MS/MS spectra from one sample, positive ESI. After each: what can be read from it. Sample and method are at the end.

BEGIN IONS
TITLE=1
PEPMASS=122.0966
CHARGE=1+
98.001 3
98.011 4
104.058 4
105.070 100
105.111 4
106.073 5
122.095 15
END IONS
Ion formula C8H12N+; adduct and structure open. Class: Benzene and substituted derivatives. Confidence 1.00. Retention 5.9 min.
Peaks:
  105.070 = C8H9+ (loss of NH3)

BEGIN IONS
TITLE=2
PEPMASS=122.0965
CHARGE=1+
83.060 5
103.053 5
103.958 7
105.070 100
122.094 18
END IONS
Ion formula C8H12N+; adduct and structure open. Confidence 1.00. Retention 6.2 min.
Peaks:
  105.070 = C8H9+ (loss of NH3)

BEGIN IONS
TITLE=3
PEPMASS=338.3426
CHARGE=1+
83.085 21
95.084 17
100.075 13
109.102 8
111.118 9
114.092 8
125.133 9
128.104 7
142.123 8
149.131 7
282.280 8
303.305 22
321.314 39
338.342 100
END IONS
C22H44NO+; most likely C22H43NO as [M+H]+. No structure assigned. Class: Fatty Acyls. Confidence 0.96. Retention 7.8 min.
Peaks:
  83.085 = C6H11+
  95.084 = C7H11+
  100.075 = C5H10NO+
  109.102 = C8H13+
  111.118 = C8H15+
  114.092 = C6H12NO+
  125.133 = C9H17+
  142.123 = C8H16NO+
  149.131 = C11H17+
  282.280 = C18H36NO+ (loss of C4H8)
  303.305 = C22H39+ (loss of H2O + NH3)
  321.314 = C22H41O+ (loss of NH3)
  338.342 = C22H44NO+ precursor

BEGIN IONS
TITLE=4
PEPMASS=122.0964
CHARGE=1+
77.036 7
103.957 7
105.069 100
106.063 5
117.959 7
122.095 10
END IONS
Ion formula C8H12N+; adduct and structure open. Class: Benzene and substituted derivatives. Confidence 1.00. Retention 12.2 min.
Peaks:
  105.069 = C8H9+ (loss of NH3)
  122.095 = C8H12N+ precursor

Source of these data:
Species named by the depositors: Escherichia coli
MS platform: maXis 4G
Extract: solid-phase extraction, methanol eluate
Medium: tryptic soy broth
Material: culture supernatant
Dataset: AMG Bloom Attack
